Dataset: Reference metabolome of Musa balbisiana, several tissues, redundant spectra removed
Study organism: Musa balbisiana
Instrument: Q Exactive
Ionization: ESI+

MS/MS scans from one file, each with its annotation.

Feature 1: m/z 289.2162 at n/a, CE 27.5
289.2160 → 100 "C19H29O2+ precursor" | 119.0858 → 62 "C9H11+" | 105.0703 → 54 "C8H9+" | 243.0806 → 50 | 91.0548 → 39 "C7H7+" | 271.0754 → 29 | 159.1170 → 28 "C12H15+" | 215.0855 → 26 | 133.1013 → 25 "C10H13+" | 147.1169 → 25 "C11H15+" | 127.0392 → 23 | 145.1013 → 21 "C11H13+" | 257.1906 → 21 "C18H25O+ (CH4O lost)" | 81.0705 → 19 "C6H9+" | 55.0551 → 19 "C4H7+" | 67.0550 → 18 "C5H7+" | 117.0702 → 17 "C9H9+" | 93.0703 → 17 "C7H9+" | 79.0548 → 16 "C6H7+" | 95.0861 → 16 "C7H11+" | 131.0859 → 15 "C10H11+" | 239.1791 → 15 "C18H23+ (CH6O2 lost)" | 69.0707 → 14 "C5H9+" | 159.0807 → 14 "C11H11O+" | 161.1325 → 13 "C12H17+" | 83.0861 → 12 "C6H11+" | 107.0860 → 12 "C8H11+" | 271.1696 → 11
-> Composition C19H29O2+; not identified further.

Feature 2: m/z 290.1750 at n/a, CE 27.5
138.0550 → 100 "C7H8NO2+" | 110.0604 → 30 "C6H8NO+" | 111.0445 → 9 "C6H7O2+" | 67.0550 → 9 "C5H7+" | 242.2477 → 7 | 290.1756 → 6 "C17H24NO3+ precursor" | 88.0763 → 6 "C4H10NO+" | 226.1114 → 5 | 244.1219 → 5 | 135.1170 → 4 "C10H15+" | 69.0707 → 4 | 244.0843 → 4 | 82.0658 → 3 | 93.0704 → 3 | 107.0860 → 3 | 81.0705 → 2 | 95.0860 → 2 | 79.0549 → 2 | 97.0655 → 2 | 272.0788 → 2
-> Composition C17H24NO3+; not identified further.

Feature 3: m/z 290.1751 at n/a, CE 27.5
137.0598 → 100 "C8H9O2+" | 273.1486 → 96 "C17H21O3+ (NH3 lost)" | 69.0707 → 69 "C5H9+" | 67.0551 → 53 "C5H7+" | 91.0548 → 29 "C7H7+" | 290.1754 → 19 "C17H24NO3+ precursor" | 137.0961 → 17 "C9H13O+" | 119.0495 → 13 "C8H7O+" | 79.0550 → 11 "C6H7+" | 109.1015 → 11 "C8H13+" | 93.0705 → 9 "C7H9+" | 81.0705 → 8 "C6H9+" | 119.0856 → 5 "C9H11+" | 69.0344 → 5 "C4H5O+" | 245.0592 → 5 | 95.0497 → 5 "C6H7O+" | 81.0341 → 5 "C5H5O+" | 95.0863 → 5 "C7H11+" | 274.1519 → 4 | 98.9759 → 4 | 109.0653 → 3 | 107.0861 → 3 | 65.0394 → 3 | 147.0445 → 3 | 116.9864 → 3 | 55.0551 → 3 | 57.0343 → 2 | 138.0633 → 2
-> Composition C17H24NO3+; not identified further.

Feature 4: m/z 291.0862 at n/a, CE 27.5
139.0390 → 100 "C7H7O3+" | 123.0443 → 65 "C7H7O2+" | 147.0442 → 21 "C9H7O2+" | 165.0548 → 16 "C9H9O3+" | 161.0599 → 8 "C10H9O2+" | 291.0866 → 8 "C15H15O6+ precursor" | 207.0654 → 7 "C11H11O4+ (C4H4O2 lost)" | 119.0494 → 6 "C8H7O+" | 111.0444 → 3 "C6H7O2+" | 95.0497 → 3 "C6H7O+" | 151.0391 → 3 "C8H7O3+" | 179.0702 → 3 "C10H11O3+" | 91.0547 → 2 "C7H7+" | 189.0551 → 2 "C11H9O3+" | 85.0290 → 2 | 143.0496 → 2 "C10H7O+" | 163.0394 → 2 "C9H7O3+" | 169.0493 → 2 "C8H9O4+"
-> Level 2: epicatechin | C15H14O6 | [M+H]+ | Oc1cc(O)c2c(c1)OC(c1ccc(O)c(O)c1)C(O)C2 Alternative with the same formula: 3`,4,4`,5,7-Pentahydroxyflavan (Oc1cc(O)c2c(c1)OC(c1ccc(O)c(O)c1)CC2O). Class: Phenylpropanoids and polyketides > Flavonoids.

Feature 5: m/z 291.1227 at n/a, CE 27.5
215.0703 → 100 "C13H11O3+ (C3H8O2 lost)" | 97.0653 → 92 "C6H9O+" | 173.0234 → 65 | 245.0597 → 63 | 163.0389 → 57 "C9H7O3+" | 69.0707 → 41 "C5H9+" | 259.0964 → 39 "C15H15O4+ (CH4O lost)" | 191.0338 → 33 "C10H7O4+" | 161.0236 → 31 "C9H5O3+" | 233.0809 → 27 "C13H13O4+ (C3H6O lost)" | 273.0547 → 25 | 79.0549 → 23 "C6H7+" | 81.0705 → 17 "C6H9+" | 91.0546 → 17 "C7H7+" | 67.0551 → 14 "C5H7+" | 93.0704 → 13 "C7H9+" | 137.0597 → 13 "C8H9O2+" | 189.0693 → 12 | 147.0439 → 12 "C9H7O2+" | 95.0862 → 12 "C7H11+" | 147.0677 → 11 | 107.0493 → 11 "C7H7O+" | 241.0866 → 11 "C15H13O3+ (CH6O2 lost)" | 105.0701 → 11 "C8H9+" | 159.0441 → 10 "C10H7O2+" | 55.0550 → 9 "C4H7+" | 119.0860 → 9 "C9H11+" | 57.0344 → 9 "C3H5O+"
-> Composition C16H19O5+; not identified further.

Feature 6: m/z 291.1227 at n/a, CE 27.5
97.0654 → 100 "C6H9O+" | 215.0704 → 96 "C13H11O3+ (C3H8O2 lost)" | 245.0599 → 67 | 173.0235 → 65 | 163.0392 → 56 "C9H7O3+" | 69.0707 → 48 "C5H9+" | 191.0340 → 44 "C10H7O4+" | 259.0965 → 34 "C15H15O4+ (CH4O lost)" | 161.0236 → 33 "C9H5O3+" | 233.0810 → 31 "C13H13O4+ (C3H6O lost)" | 273.0547 → 30 | 79.0549 → 24 "C6H7+" | 274.1523 → 21 | 67.0551 → 17 "C5H7+" | 137.0598 → 16 "C8H9O2+" | 81.0706 → 15 "C6H9+" | 107.0497 → 14 "C7H7O+" | 91.0548 → 13 "C7H7+" | 241.0861 → 13 "C15H13O3+ (CH6O2 lost)" | 95.0862 → 11 "C7H11+" | 189.0693 → 11 | 135.0443 → 11 "C8H7O2+" | 159.0441 → 10 "C10H7O2+" | 57.0343 → 8 "C3H5O+" | 217.0666 → 8 | 55.0551 → 8 "C4H7+" | 133.0287 → 8 "C8H5O2+" | 291.1227 → 7 "C16H19O5+ precursor"
-> Composition C16H19O5+; not identified further.

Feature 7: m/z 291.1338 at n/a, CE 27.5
291.1338 → 100 "C15H19N2O4+ precursor" | 273.1233 → 25 "C15H17N2O3+ (H2O lost)" | 228.1024 → 23 "C14H14NO2+ (CH5NO2 lost)" | 245.1286 → 18 "C14H17N2O2+ (CH2O2 lost)" | 154.0499 → 14 "C7H8NO3+" | 138.0913 → 14 "C8H12NO+" | 242.1049 → 12 "C14H14N2O2+•" | 243.1127 → 12 "C14H15N2O2+ (CH4O2 lost)" | 241.0974 → 9 "C14H13N2O2+ (CH6O2 lost)" | 227.0818 → 9 "C13H11N2O2+ (C2H8O2 lost)" | 136.0395 → 8 "C7H6NO2+" | 246.1125 → 8 "C14H16NO3+ (CH3NO lost)" | 255.1130 → 7 "C15H15N2O2+ (2 H2O lost)" | 274.1073 → 7 "C15H16NO4+ (NH3 lost)" | 124.0759 → 6 "C7H10NO+" | 244.1200 → 6 | 137.0233 → 6 "C7H5O3+" | 200.1085 → 6 | 227.1174 → 6 | 136.0617 → 5 "C4H10NO4+" | 213.1023 → 5 "C13H13N2O+ (C2H6O3 lost)" | 203.1181 → 5 "C12H15N2O+ (C3H4O3 lost)" | 122.0604 → 4 "C7H8NO+" | 217.1334 → 4 "C13H17N2O+ (C2H2O3 lost)" | 65.0393 → 4 "C5H5+" | 216.1020 → 4 "C13H14NO2+ (C2H5NO2 lost)" | 140.0707 → 4 "C7H10NO2+" | 215.1172 → 4
-> Ion C15H19N2O4+, likely [M+H]+ of C15H18N2O4; structure open.

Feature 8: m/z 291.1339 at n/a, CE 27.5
291.1339 → 100 "C15H19N2O4+ precursor" | 273.1234 → 25 "C15H17N2O3+ (H2O lost)" | 243.1128 → 22 "C14H15N2O2+ (CH4O2 lost)" | 228.1027 → 21 "C14H14NO2+ (CH5NO2 lost)" | 245.1286 → 15 "C14H17N2O2+ (CH2O2 lost)" | 154.0499 → 12 "C7H8NO3+" | 138.0913 → 12 "C8H12NO+" | 242.1046 → 11 "C14H14N2O2+•" | 241.0974 → 10 "C14H13N2O2+ (CH6O2 lost)" | 274.1068 → 10 | 124.0759 → 9 "C7H10NO+" | 227.0819 → 8 "C13H11N2O2+ (C2H8O2 lost)" | 244.1204 → 8 "C14H16N2O2+•" | 246.1128 → 7 "C14H16NO3+ (CH3NO lost)" | 200.1094 → 6 | 255.1129 → 6 "C15H15N2O2+ (2 H2O lost)" | 136.0392 → 6 "C7H6NO2+" | 217.1334 → 5 "C13H17N2O+ (C2H2O3 lost)" | 227.1173 → 5 | 213.1025 → 5 "C13H13N2O+ (C2H6O3 lost)" | 215.1180 → 5 "C13H15N2O+ (C2H4O3 lost)" | 139.0390 → 5 "C7H7O3+" | 84.0450 → 4 "C4H6NO+" | 140.0706 → 4 "C7H10NO2+" | 196.0602 → 4 "C9H10NO4+ (C6H9N lost)" | 212.0932 → 4 "C10H14NO4+ (C5H5N lost)" | 203.1173 → 4 | 218.1173 → 4 "C13H16NO2+ (C2H3NO2 lost)"
-> Ion C15H19N2O4+, likely [M+H]+ of C15H18N2O4; structure open.

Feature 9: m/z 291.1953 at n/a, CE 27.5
291.1953 → 100 "C18H27O3+ precursor" | 91.0548 → 6 "C7H7+" | 79.0549 → 6 "C6H7+" | 93.0705 → 6 "C7H9+" | 81.0706 → 6 "C6H9+" | 55.0551 → 6 "C4H7+" | 105.0702 → 5 "C8H9+" | 107.0495 → 5 "C7H7O+" | 119.0858 → 4 "C9H11+" | 273.1848 → 4 "C18H25O2+ (H2O lost)" | 67.0550 → 4 "C5H7+" | 133.0646 → 3 "C9H9O+" | 69.0707 → 3 "C5H9+" | 107.0860 → 3 "C8H11+" | 147.0805 → 3 "C10H11O+" | 83.0862 → 3 "C6H11+" | 149.0963 → 2 "C10H13O+" | 95.0496 → 2 "C6H7O+" | 97.1016 → 2 "C7H13+" | 131.0857 → 2 "C10H11+" | 95.0861 → 2 "C7H11+" | 249.1484 → 2 | 117.0702 → 2 "C9H9+" | 145.1010 → 2 "C11H13+" | 55.0186 → 2 "C3H3O+" | 121.0648 → 2 "C8H9O+" | 121.1012 → 2 "C9H13+" | 129.0700 → 2 "C10H9+"
-> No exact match. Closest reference: FA 18:3;O2 ([M+H-H2O]+ 293.2111), shifted by -2.0157 (-H2). Ion formula C18H27O3+. The scaffold is a hypothesis.

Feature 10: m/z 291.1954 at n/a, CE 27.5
291.1954 → 100 "C18H27O3+ precursor" | 107.0495 → 58 "C7H7O+" | 149.0962 → 32 "C10H13O+" | 111.0444 → 22 "C6H7O2+" | 67.0550 → 19 "C5H7+" | 273.1849 → 19 "C18H25O2+ (H2O lost)" | 93.0704 → 19 "C7H9+" | 69.0707 → 19 "C5H9+" | 95.0861 → 18 "C7H11+" | 79.0549 → 18 "C6H7+" | 91.0548 → 16 "C7H7+" | 81.0706 → 16 "C6H9+" | 81.0342 → 14 "C5H5O+" | 55.0187 → 12 | 119.0857 → 12 "C9H11+" | 97.0654 → 12 "C6H9O+" | 83.0498 → 12 "C5H7O+" | 105.0703 → 11 "C8H9+" | 107.0859 → 11 "C8H11+" | 135.0806 → 11 "C9H11O+" | 131.0856 → 10 "C10H11+" | 55.0551 → 9 "C4H7+" | 95.0497 → 9 "C6H7O+" | 121.0649 → 8 "C8H9O+" | 109.0651 → 8 "C7H9O+" | 133.1012 → 7 "C10H13+" | 153.0912 → 7 | 123.0807 → 7 "C8H11O+"
-> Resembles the [M+H]+ spectrum of FA 18:4 (m/z 277.2162); the precursor differs by +O -H2. Formula C18H26O3, [M+H]+. Probably CH2 oxidized to a carbonyl; the site is not known. The formula is firmer than the structure.

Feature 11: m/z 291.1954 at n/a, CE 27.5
291.1954 → 100 "C18H27O3+ precursor" | 135.0805 → 72 "C9H11O+" | 109.0652 → 44 "C7H9O+" | 107.0496 → 43 "C7H7O+" | 79.0549 → 39 "C6H7+" | 273.1850 → 31 "C18H25O2+ (H2O lost)" | 91.0548 → 29 "C7H7+" | 81.0705 → 28 "C6H9+" | 149.0962 → 27 "C10H13O+" | 93.0704 → 23 "C7H9+" | 67.0551 → 23 "C5H7+" | 107.0859 → 22 "C8H11+" | 105.0704 → 20 "C8H9+" | 55.0187 → 18 "C3H3O+" | 95.0861 → 17 "C7H11+" | 131.0856 → 17 "C10H11+" | 119.0859 → 16 "C9H11+" | 57.0344 → 14 "C3H5O+" | 117.0702 → 14 "C9H9+" | 69.0706 → 13 "C5H9+" | 217.1586 → 13 "C15H21O+ (C3H6O2 lost)" | 55.0551 → 13 "C4H7+" | 145.1012 → 12 "C11H13+" | 81.0342 → 12 "C5H5O+" | 95.0497 → 11 "C6H7O+" | 161.0963 → 10 "C11H13O+" | 129.0700 → 9 "C10H9+" | 121.1016 → 8 "C9H13+"
-> Composition C18H27O3+; not identified further.

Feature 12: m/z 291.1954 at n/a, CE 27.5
107.0496 → 100 "C7H7O+" | 291.1955 → 87 "C18H27O3+ precursor" | 149.0962 → 36 "C10H13O+" | 135.0805 → 25 "C9H11O+" | 79.0549 → 23 "C6H7+" | 273.1849 → 19 "C18H25O2+ (H2O lost)" | 119.0858 → 17 "C9H11+" | 67.0551 → 15 "C5H7+" | 91.0548 → 15 "C7H7+" | 69.0707 → 14 "C5H9+" | 81.0342 → 14 "C5H5O+" | 93.0704 → 14 "C7H9+" | 105.0703 → 13 "C8H9+" | 81.0705 → 12 "C6H9+" | 95.0861 → 11 "C7H11+" | 107.0859 → 9 "C8H11+" | 131.0857 → 9 "C10H11+" | 55.0551 → 9 "C4H7+" | 117.0701 → 8 "C9H9+" | 137.0961 → 8 "C9H13O+" | 147.0805 → 8 "C10H11O+" | 95.0496 → 7 "C6H7O+" | 109.1015 → 7 "C8H13+" | 145.1012 → 7 "C11H13+" | 173.1176 → 6 | 55.0187 → 5 | 121.0651 → 5 "C8H9O+" | 161.0962 → 5 "C11H13O+"
-> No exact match. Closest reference: FA 18:4 ([M+H]+ 277.2162), shifted by +13.9793 (+O -H2). So [M+H]+ of C18H26O3. Suggests CH2 oxidized to a carbonyl. The formula is firmer than the structure.

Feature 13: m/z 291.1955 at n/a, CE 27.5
291.1956 → 100 "C18H27O3+ precursor" | 273.1852 → 48 "C18H25O2+ (H2O lost)" | 119.0859 → 42 "C9H11+" | 81.0706 → 41 "C6H9+" | 79.0550 → 38 "C6H7+" | 91.0549 → 27 "C7H7+" | 147.0806 → 25 "C10H11O+" | 117.0702 → 24 "C9H9+" | 93.0705 → 23 "C7H9+" | 67.0551 → 22 "C5H7+" | 55.0551 → 20 "C4H7+" | 145.1013 → 19 "C11H13+" | 105.0704 → 19 "C8H9+" | 131.0857 → 17 "C10H11+" | 121.0651 → 16 "C8H9O+" | 107.0860 → 15 "C8H11+" | 135.0806 → 14 "C9H11O+" | 95.0498 → 14 "C6H7O+" | 97.1018 → 13 "C7H13+" | 95.0861 → 12 "C7H11+" | 107.0497 → 11 "C7H7O+" | 129.0702 → 10 "C10H9+" | 83.0863 → 9 "C6H11+" | 161.0963 → 9 "C11H13O+" | 55.0187 → 9 "C3H3O+" | 109.0652 → 9 "C7H9O+" | 125.0965 → 9 "C8H13O+" | 249.1487 → 9
-> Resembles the [M+H-2H2O]+ spectrum of FA 18:2;O3 (m/z 293.2111); the precursor differs by -H2. That gives C18H27O3+. The link is tentative.

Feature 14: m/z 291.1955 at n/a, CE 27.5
291.1958 → 100 "C18H27O3+ precursor" | 107.0496 → 76 "C7H7O+" | 93.0705 → 39 "C7H9+" | 95.0861 → 39 "C7H11+" | 149.0963 → 37 "C10H13O+" | 243.2515 → 30 | 69.0707 → 27 "C5H9+" | 91.0548 → 27 "C7H7+" | 193.1226 → 25 "C12H17O2+ (C6H10O lost)" | 111.0445 → 22 "C6H7O2+" | 67.0551 → 22 "C5H7+" | 88.0764 → 22 | 81.0342 → 21 "C5H5O+" | 221.1175 → 20 "C13H17O3+ (C5H10 lost)" | 105.0704 → 19 "C8H9+" | 79.0550 → 18 "C6H7+" | 81.0706 → 18 "C6H9+" | 273.1848 → 17 "C18H25O2+ (H2O lost)" | 107.0860 → 16 "C8H11+" | 119.0857 → 16 "C9H11+" | 83.0498 → 16 "C5H7O+" | 55.0552 → 14 "C4H7+" | 135.0807 → 14 "C9H11O+" | 99.0446 → 13 "C5H7O2+" | 137.0963 → 13 "C9H13O+" | 133.1014 → 12 "C10H13+" | 131.0858 → 11 "C10H11+" | 55.0188 → 11 "C3H3O+"
-> Composition C18H27O3+; not identified further.

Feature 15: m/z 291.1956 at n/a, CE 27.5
291.1957 → 100 "C18H27O3+ precursor" | 81.0706 → 41 "C6H9+" | 79.0550 → 37 "C6H7+" | 273.1850 → 31 "C18H25O2+ (H2O lost)" | 119.0859 → 30 "C9H11+" | 93.0704 → 24 "C7H9+" | 91.0548 → 22 "C7H7+" | 107.0495 → 20 "C7H7O+" | 55.0551 → 19 "C4H7+" | 147.0805 → 19 "C10H11O+" | 67.0551 → 18 "C5H7+" | 105.0703 → 17 "C8H9+" | 95.0497 → 17 "C6H7O+" | 145.1013 → 17 "C11H13+" | 121.0651 → 15 "C8H9O+" | 95.0860 → 15 "C7H11+" | 149.0964 → 15 "C10H13O+" | 117.0704 → 14 "C9H9+" | 107.0861 → 12 "C8H11+" | 131.0858 → 12 "C10H11+" | 121.1015 → 10 "C9H13+" | 135.0806 → 10 "C9H11O+" | 69.0707 → 9 "C5H9+" | 125.0964 → 8 "C8H13O+" | 133.1014 → 8 "C10H13+" | 97.1016 → 8 "C7H13+" | 55.0188 → 8 "C3H3O+" | 83.0862 → 8 "C6H11+"
-> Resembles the [M+H-H2O]+ spectrum of FA 18:3;O2 (m/z 293.2111); the precursor differs by -H2. That gives C18H27O3+. Treat the relationship as a lead only.

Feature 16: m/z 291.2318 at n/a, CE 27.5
93.0704 → 100 "C7H9+" | 291.2323 → 85 "C19H31O2+ precursor" | 79.0549 → 81 "C6H7+" | 107.0861 → 70 "C8H11+" | 81.0705 → 67 "C6H9+" | 135.1167 → 56 "C10H15+" | 121.1013 → 52 "C9H13+" | 91.0548 → 43 "C7H7+" | 67.0551 → 37 "C5H7+" | 95.0860 → 34 "C7H11+" | 149.1328 → 30 "C11H17+" | 119.0860 → 28 "C9H11+" | 69.0707 → 24 "C5H9+" | 105.0704 → 24 "C8H9+" | 55.0550 → 24 "C4H7+" | 245.0603 → 23 | 107.0495 → 20 "C7H7O+" | 149.0961 → 20 "C10H13O+" | 133.1012 → 18 "C10H13+" | 109.1015 → 15 "C8H13+" | 273.1846 → 15 | 159.1169 → 15 "C12H15+" | 259.2055 → 14 "C18H27O+ (CH4O lost)" | 83.0861 → 12 "C6H11+" | 131.0850 → 11 "C10H11+" | 97.0655 → 11 "C6H9O+" | 241.1953 → 10 "C18H25+ (CH6O2 lost)" | 95.0499 → 9 "C6H7O+"
-> Composition C19H31O2+; not identified further. Class: Fatty Acyls.

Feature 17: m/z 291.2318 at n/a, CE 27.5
291.2317 → 100 "C19H31O2+ precursor" | 93.0705 → 72 "C7H9+" | 107.0860 → 44 "C8H11+" | 79.0549 → 44 "C6H7+" | 121.1015 → 41 "C9H13+" | 81.0706 → 39 "C6H9+" | 135.1169 → 39 "C10H15+" | 95.0861 → 32 "C7H11+" | 149.1326 → 28 "C11H17+" | 67.0551 → 27 "C5H7+" | 91.0548 → 20 "C7H7+" | 109.0651 → 19 "C7H9O+" | 55.0551 → 17 "C4H7+" | 119.0858 → 16 "C9H11+" | 69.0707 → 16 "C5H9+" | 105.0704 → 15 "C8H9+" | 109.1015 → 13 "C8H13+" | 165.1275 → 12 "C11H17O+" | 133.1013 → 11 "C10H13+" | 259.2057 → 8 "C18H27O+ (CH4O lost)" | 95.0498 → 8 "C6H7O+" | 83.0863 → 8 "C6H11+" | 163.1484 → 8 "C12H19+" | 147.1166 → 7 "C11H15+" | 161.1326 → 7 "C12H17+" | 145.1015 → 6 "C11H13+" | 235.1688 → 6 | 241.1957 → 5 "C18H25+ (CH6O2 lost)"
-> Composition C19H31O2+; not identified further. Class: Fatty Acyls.

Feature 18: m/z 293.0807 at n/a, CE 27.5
275.0701 → 100 "C18H11O3+ (H2O lost)" | 231.0805 → 23 "C17H11O+ (CH2O3 lost)" | 247.0754 → 15 "C17H11O2+ (CH2O2 lost)" | 219.0805 → 8 "C16H11O+ (C2H2O3 lost)" | 191.0855 → 8 "C15H11+" | 202.0777 → 4 | 203.0854 → 4 | 218.0728 → 3 | 276.0735 → 3 | 257.0596 → 3 | 190.0777 → 2
-> Composition C18H13O4+; not identified further.

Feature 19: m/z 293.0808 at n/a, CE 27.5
247.0755 → 100 "C17H11O2+ (CH2O2 lost)" | 275.0703 → 100 "C18H11O3+ (H2O lost)" | 231.0805 → 24 | 219.0806 → 16 "C16H11O+ (C2H2O3 lost)" | 191.0857 → 11 | 203.0856 → 10 | 202.0777 → 10 | 265.0864 → 9 "C17H13O3+ (CO lost)" | 221.0962 → 8 | 218.0729 → 6 | 237.0904 → 6 | 223.0755 → 5 "C15H11O2+ (C3H2O2 lost)" | 190.0777 → 4 | 276.0735 → 4 | 205.0652 → 4 | 248.0781 → 4 | 257.0593 → 3 | 275.2005 → 3 | 107.0857 → 2 | 128.0618 → 2 | 79.0546 → 2
-> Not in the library, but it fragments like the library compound (C=C1COc2c1c(O)c(O)c1c2ccc2c(C)cccc21) offset by +13.9793 = +O -H2. That gives C18H12O4 ([M+H]+). Treat the relationship as a lead only.

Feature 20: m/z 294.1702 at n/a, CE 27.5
294.1700 → 100 "C16H24NO4+ precursor" | 218.1176 → 52 "C13H16NO2+ (C3H8O2 lost)" | 189.0912 → 31 "C12H13O2+" | 201.0911 → 29 "C13H13O2+ (C3H11NO2 lost)" | 145.0649 → 18 "C10H9O+" | 262.1438 → 16 "C15H20NO3+ (CH4O lost)" | 173.0962 → 10 "C12H13O+" | 176.0705 → 9 "C10H10NO2+" | 97.0653 → 8 "C6H9O+" | 276.1594 → 7 "C16H22NO3+ (H2O lost)" | 137.0596 → 5 "C8H9O2+" | 161.0961 → 5 "C11H13O+" | 133.0649 → 4 "C9H9O+" | 233.1175 → 4 "C14H17O3+ (C2H7NO lost)" | 69.0343 → 4 "C4H5O+" | 149.0600 → 3 "C9H9O2+" | 162.0918 → 3 "C10H12NO+" | 190.1226 → 3 "C12H16NO+" | 69.0707 → 3 "C5H9+" | 145.1008 → 3 "C11H13+" | 91.0547 → 3 "C7H7+" | 117.0700 → 3 "C9H9+" | 143.0854 → 3 "C11H11+" | 215.1064 → 3 "C14H15O2+ (C2H9NO2 lost)" | 57.0343 → 2 "C3H5O+" | 147.0439 → 2 "C9H7O2+" | 248.1279 → 2 "C14H18NO3+ (C2H6O lost)" | 105.0701 → 2 "C8H9+"
-> Composition C16H24NO4+; not identified further.

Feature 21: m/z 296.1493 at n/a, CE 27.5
296.1491 → 100 "C15H22NO5+ precursor" | 218.1175 → 17 "C13H16NO2+ (C2H6O3 lost)" | 190.1226 → 15 "C12H16NO+" | 189.0915 → 8 "C12H13O2+" | 278.1382 → 7 | 172.1119 → 6 "C12H14N+" | 200.1069 → 6 "C13H14NO+ (C2H8O4 lost)" | 147.0803 → 5 "C10H11O+" | 175.0754 → 5 "C11H11O2+" | 105.0703 → 5 "C8H9+" | 119.0857 → 5 "C9H11+" | 91.0545 → 4 "C7H7+" | 143.0856 → 4 "C11H11+" | 161.0961 → 4 "C11H13O+" | 145.1011 → 4 "C11H13+" | 265.1224 → 4 | 129.0701 → 3 "C10H9+" | 145.0649 → 3 "C10H9O+" | 149.0964 → 3 "C10H13O+" | 173.0961 → 3 "C12H13O+" | 193.0861 → 3 "C11H13O3+" | 117.0704 → 3 "C9H9+" | 201.0906 → 3 "C13H13O2+ (C2H9NO3 lost)" | 246.1127 → 3 "C14H16NO3+ (CH6O2 lost)" | 148.0755 → 3 "C9H10NO+" | 133.1012 → 3 "C10H13+" | 162.1273 → 3 "C11H16N+" | 171.0806 → 2 "C12H11O+"
-> Ion C15H22NO5+, likely [M+H]+ of C15H21NO5; structure open.

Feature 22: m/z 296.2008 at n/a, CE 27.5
296.2007 → 100 "C20H26NO+ precursor" | 121.0650 → 93 "C8H9O+" | 176.1435 → 68 "C12H18N+" | 93.0704 → 18 "C7H9+" | 103.0546 → 11 "C8H7+" | 91.0547 → 9 "C7H7+" | 95.0496 → 5 "C6H7O+" | 118.0652 → 4 "C8H8N+" | 265.1216 → 4 | 250.0988 → 2 | 105.0703 → 2
-> Composition C20H26NO+; not identified further.
